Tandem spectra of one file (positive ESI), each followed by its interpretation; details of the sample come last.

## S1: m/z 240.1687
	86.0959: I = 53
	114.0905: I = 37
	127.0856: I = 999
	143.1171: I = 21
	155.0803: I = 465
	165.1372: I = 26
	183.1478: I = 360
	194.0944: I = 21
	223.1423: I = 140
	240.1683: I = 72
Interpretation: The ion is C12H22N3O2+. Class: Carboxylic acids and derivatives. Retention time: 117 s.
Peaks: 240.1683 = C12H22N3O2+ (precursor); 223.1423 = C12H19N2O2+ (NH3 lost); 183.1478 = C10H19N2O+ (C2H3NO lost); 155.0803 = C7H11N2O2+ (C5H11N lost); 127.0856 = C6H11N2O+ (C6H11NO lost); 86.0959 = C5H12N+ (C7H10N2O2 lost)

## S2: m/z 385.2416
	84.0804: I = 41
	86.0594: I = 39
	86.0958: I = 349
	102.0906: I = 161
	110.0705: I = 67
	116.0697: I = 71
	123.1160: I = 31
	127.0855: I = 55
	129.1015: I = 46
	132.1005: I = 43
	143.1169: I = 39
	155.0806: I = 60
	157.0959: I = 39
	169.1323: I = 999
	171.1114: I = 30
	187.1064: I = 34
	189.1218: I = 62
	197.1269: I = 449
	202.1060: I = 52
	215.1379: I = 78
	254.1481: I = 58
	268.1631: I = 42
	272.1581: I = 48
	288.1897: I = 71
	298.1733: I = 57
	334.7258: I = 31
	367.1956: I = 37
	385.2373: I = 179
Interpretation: C18H33N4O5+; most likely C18H32N4O5 as [M+H]+. No structure assigned. Class: Polypeptides. Retention time: 118 s.
Chance of each structure for C18H32N4O5 [M+H]+: CCC(C)C(NC(=O)CNC(=O)C(NC(=O)C1CCCN1)C(C)C)C(=O)O (in silico): 6%; CC(C)CC(NC(=O)CNC(=O)C(NC(=O)C1CCCN1)C(C)C)C(=O)O (in silico): 4%; none of these: 90%
Peaks: 385.2373 = C18H33N4O5+ (precursor); 298.1733 = C14H24N3O4+ (C4H9NO lost); 288.1897 = C13H26N3O4+ (C5H7NO lost); 272.1581 = C12H22N3O4+ (C6H11NO lost); 268.1631 = C13H22N3O3+ (C5H11NO2 lost); 254.1481 = C12H20N3O3+ (C6H13NO2 lost); 215.1379 = C10H19N2O3+ (C8H14N2O2 lost); 202.1060 = C9H16NO4+ (C9H17N3O lost); 197.1269 = C10H17N2O2+ (C8H16N2O3 lost); 189.1218 = C8H17N2O3+ (C10H16N2O2 lost); 169.1323 = C9H17N2O+; 155.0806 = C7H11N2O2+; 132.1005 = C6H14NO2+; 129.1015 = C6H13N2O+; 127.0855 = C6H11N2O+; 116.0697 = C5H10NO2+; 110.0705 = C5H8N3+; 102.0906 = C5H12NO+; 86.0958 = C5H12N+; 84.0804 = C5H10N+

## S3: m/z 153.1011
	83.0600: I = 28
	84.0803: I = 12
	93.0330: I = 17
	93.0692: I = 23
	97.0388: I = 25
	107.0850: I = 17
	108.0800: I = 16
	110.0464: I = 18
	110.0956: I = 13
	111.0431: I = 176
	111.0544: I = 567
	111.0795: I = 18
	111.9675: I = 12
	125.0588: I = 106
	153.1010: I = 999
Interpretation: The ion is C8H13N2O+. Retention time: 119 s.
Peaks: 153.1010 = C8H13N2O+ (precursor); 111.0544 = C5H7N2O+ (C3H6 lost); 97.0388 = C4H5N2O+ (C4H8 lost); 93.0692 = C7H9+ (CH4N2O lost); 83.0600 = C4H7N2+ (C4H6O lost)

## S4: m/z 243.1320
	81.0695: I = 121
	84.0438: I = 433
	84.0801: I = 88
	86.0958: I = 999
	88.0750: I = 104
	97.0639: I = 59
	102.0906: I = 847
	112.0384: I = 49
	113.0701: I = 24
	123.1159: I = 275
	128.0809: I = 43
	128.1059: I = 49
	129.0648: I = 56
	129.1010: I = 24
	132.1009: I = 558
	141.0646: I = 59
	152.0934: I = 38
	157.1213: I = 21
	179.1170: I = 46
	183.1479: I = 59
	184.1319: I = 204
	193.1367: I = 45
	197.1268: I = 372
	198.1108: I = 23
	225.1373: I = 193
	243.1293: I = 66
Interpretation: The ion is C11H19N2O4+. Retention time: 120 s.
Chance of each structure: Pyroglutamylleucine, CC(C)CC(NC(=O)C1CCC(=O)N1)C(=O)O as [M+H]+: 22%; CC(C)CC1NC(=O)C(CCC(=O)O)NC1=O as [M+H]+: 11%; Glu-Leu, CC(C)CC(NC(=O)C(N)CCC(=O)O)C(=O)O as [M+H-H2O]+: 6%; PyroglutamylIsoleucine, CCC(C)C(NC(=O)C1CCC(=O)N1)C(=O)O as [M+H]+: 4%; none of these: 57%
Peaks: 243.1293 = C11H19N2O4+ (precursor); 197.1268 = C10H17N2O2+ (CH2O2 lost); 184.1319 = C10H18NO2+ (CHNO2 lost); 179.1170 = C10H15N2O+ (CH2O2 + H2O lost); 141.0646 = C6H9N2O2+ (C5H10O2 lost); 132.1009 = C6H14NO2+ (C5H5NO2 lost); 129.0648 = C5H9N2O2+ (C6H10O2 lost); 128.1059 = C7H14NO+ (C4H5NO3 lost); 123.1159 = C9H15+ (C2H4N2O4 lost); 112.0384 = C5H6NO2+ (C6H13NO2 lost); 102.0906 = C5H12NO+ (C6H7NO3 lost); 97.0639 = C6H9O+ (C5H10N2O3 lost); 88.0750 = C4H10NO+ (C7H9NO3 lost); 86.0958 = C5H12N+ (C6H7NO4 lost); 84.0801 = C5H10N+ (C6H9NO4 lost); 84.0438 = C4H6NO+ (C7H13NO3 lost); 81.0695 = C6H9+ (C5H10N2O4 lost)

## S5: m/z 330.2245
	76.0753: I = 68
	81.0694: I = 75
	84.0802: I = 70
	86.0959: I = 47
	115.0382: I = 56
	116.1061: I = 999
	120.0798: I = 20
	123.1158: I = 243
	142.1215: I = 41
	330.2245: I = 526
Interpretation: C17H32NO5+; most likely C17H31NO5 as [M+H]+. No structure assigned. Class: Fatty Acyls. Retention time: 121 s.
Chance of each structure for C17H31NO5 [M+H]+: COCCN1C(C)(C)CC(OC(=O)CCCC(=O)O)CC1(C)C (in silico): 9%; COCCN1C(C)(C)CC(OC(=O)CCC(=O)OC)CC1(C)C (in silico): 6%; none of these: 85%
Peaks: 330.2245 = C17H32NO5+ (precursor); 142.1215 = C8H16NO+ (C9H16O4 lost); 123.1158 = C9H15+; 116.1061 = C6H14NO+; 115.0382 = C5H7O3+; 86.0959 = C5H12N+; 84.0802 = C5H10N+; 81.0694 = C6H9+; 76.0753 = C3H10NO+

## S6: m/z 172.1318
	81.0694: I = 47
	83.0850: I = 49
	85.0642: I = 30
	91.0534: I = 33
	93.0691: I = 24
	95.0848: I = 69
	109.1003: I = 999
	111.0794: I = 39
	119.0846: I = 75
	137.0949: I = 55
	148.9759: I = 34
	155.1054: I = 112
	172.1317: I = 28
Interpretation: C9H18NO2+; most likely C9H14O2 as [M+NH4]+. No structure assigned. Retention time: 125 s.
Peaks: 172.1317 = C9H18NO2+ (precursor); 155.1054 = C9H15O2+ (NH3 lost); 137.0949 = C9H13O+ (H2O + NH3 lost); 119.0846 = C9H11+ (2 H2O + NH3 lost); 109.1003 = C8H13+ (CH5NO2 lost); 95.0848 = C7H11+ (C2H7NO2 lost); 83.0850 = C6H11+ (C3H7NO2 lost); 81.0694 = C6H9+ (C3H9NO2 lost)

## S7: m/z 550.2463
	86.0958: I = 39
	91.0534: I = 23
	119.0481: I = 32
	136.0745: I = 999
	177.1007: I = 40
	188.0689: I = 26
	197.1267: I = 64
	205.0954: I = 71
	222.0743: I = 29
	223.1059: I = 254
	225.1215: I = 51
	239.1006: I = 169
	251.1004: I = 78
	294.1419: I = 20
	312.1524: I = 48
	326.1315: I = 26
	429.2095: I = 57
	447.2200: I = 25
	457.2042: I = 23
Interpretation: C25H36N5O9+; most likely C25H35N5O9 as [M+H]+. No structure assigned. Class: Polypeptides. Retention time: 127 s.
Chance of each structure for C25H35N5O9 [M+H]+: CC(C)CC(NC(=O)C1CCC(=O)N1)C(=O)NC(CO)C(=O)NC(Cc1ccc(O)cc1)C(=O)NCC(=O)O (in silico): 12%; CCC(C)C(NC(=O)C1CCC(=O)N1)C(=O)NC(CO)C(=O)NC(Cc1ccc(O)cc1)C(=O)NCC(=O)O (in silico): 4%; none of these: 84%
Peaks: 312.1524 = C14H22N3O5+; 251.1004 = C12H15N2O4+; 239.1006 = C11H15N2O4+; 225.1215 = C11H17N2O3+; 223.1059 = C11H15N2O3+; 205.0954 = C11H13N2O2+; 197.1267 = C10H17N2O2+; 177.1007 = C10H13N2O+; 136.0745 = C8H10NO+

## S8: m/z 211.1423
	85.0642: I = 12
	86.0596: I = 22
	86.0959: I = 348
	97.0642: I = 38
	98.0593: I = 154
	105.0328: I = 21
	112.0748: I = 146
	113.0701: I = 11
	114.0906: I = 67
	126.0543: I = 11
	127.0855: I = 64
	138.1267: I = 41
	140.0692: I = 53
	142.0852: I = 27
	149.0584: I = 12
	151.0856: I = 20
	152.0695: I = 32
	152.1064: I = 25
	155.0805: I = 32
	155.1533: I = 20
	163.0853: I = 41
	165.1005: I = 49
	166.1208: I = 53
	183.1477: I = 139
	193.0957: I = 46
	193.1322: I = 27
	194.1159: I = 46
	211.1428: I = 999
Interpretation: C11H19N2O2+; most likely C11H18N2O2 as [M+H]+. No structure assigned. Retention time: 128 s.
Chance of each structure for C11H18N2O2 [M+H]+: Cyclo(proline-leucine), CC(C)CC1NC(=O)C2CCCN2C1=O: 48%; CC(C)CC1C(=O)NC2CCCC(=O)N21: 5%; CC(C)CC1C(=O)NC2CCCN2C1=O: 4%; none of these: 43%
Peaks: 211.1428 = C11H19N2O2+ (precursor); 194.1159 = C11H16NO2+ (NH3 lost); 193.1322 = C11H17N2O+ (H2O lost); 183.1477 = C10H19N2O+ (CO lost); 166.1208 = C10H16NO+ (CH3NO lost); 165.1005 = C9H13N2O+ (C2H6O lost); 163.0853 = C9H11N2O+ (C2H8O lost); 155.1533 = C9H19N2+ (C2O2 lost); 155.0805 = C7H11N2O2+ (C4H8 lost); 152.1064 = C9H14NO+ (C2H5NO lost); 152.0695 = C8H10NO2+ (C3H9N lost); 151.0856 = C8H11N2O+ (C3H8O lost); 142.0852 = C7H12NO2+ (C4H7N lost); 140.0692 = C7H10NO2+ (C4H9N lost); 138.1267 = C9H16N+ (C2H3NO2 lost); 127.0855 = C6H11N2O+ (C5H8O lost); 114.0906 = C6H12NO+ (C5H7NO lost); 112.0748 = C6H10NO+ (C5H9NO lost); 105.0328 = C7H5O+ (C4H14N2O lost); 98.0593 = C5H8NO+ (C6H11NO lost); 97.0642 = C6H9O+ (C5H10N2O lost); 86.0959 = C5H12N+ (C6H7NO2 lost); 86.0596 = C4H8NO+ (C7H11NO lost)

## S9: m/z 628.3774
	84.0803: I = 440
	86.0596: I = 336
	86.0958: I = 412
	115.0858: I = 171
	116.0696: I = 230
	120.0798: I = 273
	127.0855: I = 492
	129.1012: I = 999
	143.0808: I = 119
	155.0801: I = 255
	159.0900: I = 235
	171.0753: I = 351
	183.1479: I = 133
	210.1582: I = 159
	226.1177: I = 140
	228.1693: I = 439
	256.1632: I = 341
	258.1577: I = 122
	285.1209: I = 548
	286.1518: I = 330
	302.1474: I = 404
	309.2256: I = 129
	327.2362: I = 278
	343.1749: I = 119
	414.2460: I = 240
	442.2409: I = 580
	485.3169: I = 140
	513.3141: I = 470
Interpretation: C32H50N7O6+; most likely C32H49N7O6 as [M+H]+. No structure assigned. Retention time: 132 s.
Peaks: 513.3141 = C27H41N6O4+ (C5H9NO2 lost); 485.3169 = C23H43N5O6+•; 442.2409 = C23H32N5O4+ (C9H18N2O2 lost); 414.2460 = C22H32N5O3+; 327.2362 = C16H31N4O3+; 302.1474 = C16H20N3O3+; 286.1518 = C16H20N3O2+; 285.1209 = C16H17N2O3+; 258.1577 = C15H20N3O+; 256.1632 = C12H22N3O3+; 228.1693 = C11H22N3O2+; 210.1582 = C11H20N3O+; 183.1479 = C10H19N2O+; 171.0753 = C7H11N2O3+; 159.0900 = C10H11N2+; 155.0801 = C7H11N2O2+; 143.0808 = C6H11N2O2+; 129.1012 = C6H13N2O+; 127.0855 = C6H11N2O+; 120.0798 = C8H10N+; 116.0696 = C5H10NO2+; 115.0858 = C5H11N2O+; 86.0958 = C5H12N+; 86.0596 = C4H8NO+; 84.0803 = C5H10N+

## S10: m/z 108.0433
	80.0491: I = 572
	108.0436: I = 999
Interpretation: C6H6NO+; most likely C6H5NO as [M+H]+. No structure assigned. Retention time: 133 s.
Chance of each structure for C6H5NO [M+H]+: Pyridine-3-carbaldehyde, O=Cc1cccnc1: 18%; Pyridine-2-carbaldehyde, O=Cc1ccccn1: 4%; none of these: 78%
Peaks: 108.0436 = C6H6NO+ (precursor); 80.0491 = C5H6N+ (CO lost)

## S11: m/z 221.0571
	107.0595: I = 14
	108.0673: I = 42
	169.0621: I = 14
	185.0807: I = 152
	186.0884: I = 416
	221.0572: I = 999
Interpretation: C10H10ClN4+; most likely C10H9ClN4 as [M+H]+. No structure assigned. Retention time: 135 s.
Chance of each structure for C10H9ClN4 [M+H]+: 4-N-(6-chloropyridazin-3-yl)benzene-1,4-diamine, Nc1ccc(Nc2ccc(Cl)nn2)cc1: 23%; 4-N-(5-chloropyrimidin-2-yl)benzene-1,4-diamine, Nc1ccc(Nc2ncc(Cl)cn2)cc1: 4%; Nc1ccc(Nc2nccc(Cl)n2)cc1 (in silico): 3%; none of these: 70%
Peaks: 221.0572 = C10H10ClN4+ (precursor); 186.0884 = C10H10N4+•; 185.0807 = C10H9N4+ (HCl lost); 108.0673 = C6H8N2+•

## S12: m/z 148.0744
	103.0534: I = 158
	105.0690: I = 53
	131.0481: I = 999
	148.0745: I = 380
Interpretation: The ion is C9H10NO+. Class: Cinnamic acids and derivatives. Retention time: 140 s.
Peaks: 148.0745 = C9H10NO+ (precursor); 131.0481 = C9H7O+ (NH3 lost); 105.0690 = C8H9+ (HNCO lost); 103.0534 = C8H7+ (CH3NO lost)

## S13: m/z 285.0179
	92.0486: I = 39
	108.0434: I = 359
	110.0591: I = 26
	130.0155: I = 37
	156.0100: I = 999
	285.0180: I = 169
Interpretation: Sulfachloropyridazine, C10H9ClN4O2S, [M+H]+, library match (level 2). SMILES Nc1ccc(S(=O)(=O)Nc2ccc(Cl)nn2)cc1. Retention time: 141 s.
Peaks: 285.0180 = C10H10ClN4O2S+ (precursor); 156.0100 = C6H6NO2S+ from *S(=O)(=O)c1ccc(N)cc1; 130.0155 = C4H5ClN3+ from *Nc1ccc(Cl)nn1; 110.0591 = C6H8NO+ (C4H2ClN3OS lost); 108.0434 = C6H6NO+ (C4H4ClN3OS lost); 92.0486 = C6H6N+ from *c1ccc(N)cc1

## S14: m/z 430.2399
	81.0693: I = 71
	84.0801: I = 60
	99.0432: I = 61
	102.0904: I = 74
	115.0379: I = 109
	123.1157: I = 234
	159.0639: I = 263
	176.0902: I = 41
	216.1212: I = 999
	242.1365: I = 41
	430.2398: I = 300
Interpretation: The ion is C21H36NO8+. Class: Carboxylic acids and derivatives. Retention time: 145 s.
Peaks: 430.2398 = C21H36NO8+ (precursor); 242.1365 = C12H20NO4+ (C9H16O4 lost); 216.1212 = C10H18NO4+; 176.0902 = C7H14NO4+; 159.0639 = C7H11O4+; 123.1157 = C9H15+; 115.0379 = C5H7O3+; 102.0904 = C5H12NO+; 99.0432 = C5H7O2+; 84.0801 = C5H10N+; 81.0693 = C6H9+

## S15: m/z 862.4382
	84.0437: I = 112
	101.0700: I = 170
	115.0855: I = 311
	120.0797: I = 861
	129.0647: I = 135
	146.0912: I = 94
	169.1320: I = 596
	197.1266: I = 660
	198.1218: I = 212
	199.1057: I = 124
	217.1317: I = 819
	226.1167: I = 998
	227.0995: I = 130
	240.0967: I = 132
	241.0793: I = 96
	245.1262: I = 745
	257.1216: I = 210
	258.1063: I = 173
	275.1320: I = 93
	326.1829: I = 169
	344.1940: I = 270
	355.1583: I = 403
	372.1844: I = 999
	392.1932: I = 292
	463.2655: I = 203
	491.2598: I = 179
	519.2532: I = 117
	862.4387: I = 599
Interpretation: C43H60N9O10+; most likely C43H59N9O10 as [M+H]+. No structure assigned. Retention time: 152 s.
Chance of each structure for C43H59N9O10 [M+H]+: CC(C)C(N)C(=O)N1CCCC1C(=O)NC(Cc1ccccc1)C(=O)NC(Cc1ccccc1)C(=O)N1CCCC1C(=O)NC(CCC(N)=O)C(=O)NC(CCC(N)=O)C(=O)O (in silico): 21%; none of these: 79%
Peaks: 862.4387 = C43H60N9O10+ (precursor); 392.1932 = C23H26N3O3+; 344.1940 = C19H26N3O3+; 326.1829 = C19H24N3O2+; 275.1320 = C10H19N4O5+; 258.1063 = C10H16N3O5+; 245.1262 = C14H17N2O2+; 241.0793 = C10H13N2O5+; 227.0995 = C8H13N5O3+•; 226.1167 = C10H16N3O3+; 217.1317 = C13H17N2O+; 199.1057 = C9H15N2O3+; 198.1218 = C9H16N3O2+; 197.1266 = C10H17N2O2+; 169.1320 = C9H17N2O+; 146.0912 = C5H12N3O2+; 129.0647 = C5H9N2O2+; 120.0797 = C8H10N+; 115.0855 = C5H11N2O+; 101.0700 = C4H9N2O+; 84.0437 = C4H6NO+

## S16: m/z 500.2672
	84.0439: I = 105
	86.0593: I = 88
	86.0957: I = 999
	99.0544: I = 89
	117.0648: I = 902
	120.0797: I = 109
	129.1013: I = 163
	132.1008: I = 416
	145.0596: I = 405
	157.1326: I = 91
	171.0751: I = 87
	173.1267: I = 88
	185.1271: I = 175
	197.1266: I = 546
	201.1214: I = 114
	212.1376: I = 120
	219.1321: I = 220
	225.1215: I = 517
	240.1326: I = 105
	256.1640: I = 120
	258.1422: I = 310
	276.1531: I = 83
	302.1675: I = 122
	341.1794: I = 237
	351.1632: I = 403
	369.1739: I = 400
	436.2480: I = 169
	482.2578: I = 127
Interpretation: C22H38N5O8+; most likely C22H37N5O8 as [M+H]+. No structure assigned. Class: Polypeptides. Retention time: 153 s.
Peaks: 482.2578 = C22H36N5O7+ (H2O lost); 369.1739 = C16H25N4O6+ (C6H13NO2 lost); 351.1632 = C16H23N4O5+ (C6H15NO3 lost); 341.1794 = C15H25N4O5+ (C7H13NO3 lost); 302.1675 = C13H24N3O5+ (C9H14N2O3 lost); 276.1531 = C11H22N3O5+; 258.1422 = C11H20N3O4+; 256.1640 = C12H22N3O3+; 240.1326 = C11H18N3O3+; 225.1215 = C11H17N2O3+; 219.1321 = C9H19N2O4+; 212.1376 = C10H18N3O2+; 201.1214 = C9H17N2O3+; 197.1266 = C10H17N2O2+; 185.1271 = C9H17N2O2+; 173.1267 = C8H17N2O2+; 171.0751 = C7H11N2O3+; 157.1326 = C8H17N2O+; 145.0596 = C5H9N2O3+; 132.1008 = C6H14NO2+; 129.1013 = C6H13N2O+; 120.0797 = C8H10N+; 117.0648 = C4H9N2O2+; 99.0544 = C4H7N2O+; 86.0957 = C5H12N+; 86.0593 = C4H8NO+; 84.0439 = C4H6NO+

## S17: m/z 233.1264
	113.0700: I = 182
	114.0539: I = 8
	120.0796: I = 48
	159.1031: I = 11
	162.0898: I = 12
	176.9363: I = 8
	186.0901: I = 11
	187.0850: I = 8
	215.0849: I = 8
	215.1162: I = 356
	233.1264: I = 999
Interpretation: C13H17N2O2+; most likely C13H16N2O2 as [M+H]+. No structure assigned. Retention time: 154 s.
Peaks: 233.1264 = C13H17N2O2+ (precursor); 215.1162 = C13H15N2O+ (H2O lost); 120.0796 = C8H10N+ (C5H7NO2 lost); 113.0700 = C5H9N2O+ (C8H8O lost)

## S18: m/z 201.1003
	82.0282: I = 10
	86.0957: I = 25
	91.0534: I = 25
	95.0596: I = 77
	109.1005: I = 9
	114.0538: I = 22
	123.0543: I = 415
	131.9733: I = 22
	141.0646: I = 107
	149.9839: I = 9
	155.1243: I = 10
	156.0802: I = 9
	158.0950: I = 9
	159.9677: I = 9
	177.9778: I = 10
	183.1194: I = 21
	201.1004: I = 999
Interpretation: C12H13N2O+; most likely C12H12N2O as [M+H]+. No structure assigned. Retention time: 155 s.
Chance of each structure for C12H12N2O [M+H]+: 3-benzyl-5-methyl-1H-pyrazin-2-one, Cc1c[nH]c(=O)c(Cc2ccccc2)n1: 14%; 5-benzyl-3-methyl-1H-pyridazin-6-one, Cc1cc(Cc2ccccc2)c(=O)[nH]n1: 6%; none of these: 80%
Peaks: 201.1004 = C12H13N2O+ (precursor); 123.0543 = C6H7N2O+ (C6H6 lost); 95.0596 = C5H7N2+ (C7H6O lost); 91.0534 = C7H7+ (C5H6N2O lost)

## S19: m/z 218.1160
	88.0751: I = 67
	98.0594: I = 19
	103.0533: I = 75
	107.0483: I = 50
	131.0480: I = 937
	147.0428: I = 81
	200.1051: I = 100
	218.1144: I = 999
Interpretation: C13H16NO2+; most likely C13H15NO2 as [M+H]+. No structure assigned. Retention time: 156 s.
Chance of each structure for C13H15NO2 [M+H]+: 1-morpholin-4-yl-3-phenylprop-2-en-1-one, O=C(C=Cc1ccccc1)N1CCOCC1: 45%; none of these: 55%
Peaks: 218.1144 = C13H16NO2+ (precursor); 200.1051 = C13H14NO+ (H2O lost); 147.0428 = C9H7O2+ (C4H9N lost); 131.0480 = C9H7O+ (C4H9NO lost); 107.0483 = C7H7O+ (C6H9NO lost); 103.0533 = C8H7+ (C5H9NO2 lost); 88.0751 = C4H10NO+ (C9H6O lost)

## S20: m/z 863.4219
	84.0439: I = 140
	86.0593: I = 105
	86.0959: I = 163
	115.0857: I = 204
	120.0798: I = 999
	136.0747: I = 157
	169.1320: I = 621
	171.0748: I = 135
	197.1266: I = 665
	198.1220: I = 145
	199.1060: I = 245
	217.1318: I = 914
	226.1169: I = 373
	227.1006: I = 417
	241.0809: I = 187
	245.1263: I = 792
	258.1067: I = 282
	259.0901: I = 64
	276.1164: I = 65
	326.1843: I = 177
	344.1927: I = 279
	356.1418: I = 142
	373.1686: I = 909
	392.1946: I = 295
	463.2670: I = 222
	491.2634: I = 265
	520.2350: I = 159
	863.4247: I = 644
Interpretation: C43H59N8O11+; most likely C43H58N8O11 as [M+H]+. No structure assigned. Class: Peptidomimetics. Retention time: 157 s.
Peaks: 863.4247 = C43H59N8O11+ (precursor); 520.2350 = C24H34N5O8+; 326.1843 = C19H24N3O2+; 276.1164 = C10H18N3O6+; 259.0901 = C10H15N2O6+; 258.1067 = C10H16N3O5+; 245.1263 = C14H17N2O2+; 227.1006 = C10H15N2O4+; 226.1169 = C10H16N3O3+; 217.1318 = C13H17N2O+; 199.1060 = C9H15N2O3+; 198.1220 = C9H16N3O2+; 197.1266 = C10H17N2O2+; 171.0748 = C7H11N2O3+; 169.1320 = C9H17N2O+; 136.0747 = C8H10NO+; 120.0798 = C8H10N+; 115.0857 = C5H11N2O+; 86.0959 = C5H12N+; 86.0593 = C4H8NO+; 84.0439 = C4H6NO+

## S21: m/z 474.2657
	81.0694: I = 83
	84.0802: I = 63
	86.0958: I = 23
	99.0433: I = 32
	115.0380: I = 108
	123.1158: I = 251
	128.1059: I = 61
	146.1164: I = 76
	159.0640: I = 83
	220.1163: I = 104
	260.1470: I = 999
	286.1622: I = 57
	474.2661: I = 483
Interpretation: C23H40NO9+; most likely C23H39NO9 as [M+H]+. No structure assigned. Class: Carboxylic acids and derivatives. Retention time: 160 s.
Chance of each structure for C23H39NO9 [M+H]+: COC(=O)CCC(=O)OCCOCCN1C(C)(C)CC(OC(=O)CCC(=O)OC)CC1(C)C (in silico): 22%; none of these: 78%
Peaks: 474.2661 = C23H40NO9+ (precursor); 286.1622 = C14H24NO5+ (C9H16O4 lost); 260.1470 = C12H22NO5+; 220.1163 = C9H18NO5+; 159.0640 = C7H11O4+; 146.1164 = C7H16NO2+; 128.1059 = C7H14NO+; 123.1158 = C9H15+; 115.0380 = C5H7O3+; 84.0802 = C5H10N+; 81.0694 = C6H9+

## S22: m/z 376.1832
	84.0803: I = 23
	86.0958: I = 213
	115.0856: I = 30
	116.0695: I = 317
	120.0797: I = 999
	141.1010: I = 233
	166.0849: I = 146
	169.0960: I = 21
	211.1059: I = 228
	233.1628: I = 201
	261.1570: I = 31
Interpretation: Ion formula probably C19H26N3O5+. Retention time: 162 s.
Peaks: 233.1628 = C14H21N2O+ (C5H5NO4 lost); 211.1059 = C10H15N2O3+ (C9H11NO2 lost); 166.0849 = C9H12NO2+; 141.1010 = C7H13N2O+; 120.0797 = C8H10N+; 116.0695 = C5H10NO2+; 86.0958 = C5H12N+

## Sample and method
Species: Homo sapiens
MS platform: Q Exactive
Preparation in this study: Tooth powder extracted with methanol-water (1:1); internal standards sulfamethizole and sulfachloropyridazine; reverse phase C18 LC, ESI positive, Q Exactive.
Sample metadata: method: C18 reverse phase, ESI positive, Q Exactive; clinical group: no disease reported; extract: methanol-water (1:1); material: tooth powder
Dataset: phase2 1000 teeth
MassIVE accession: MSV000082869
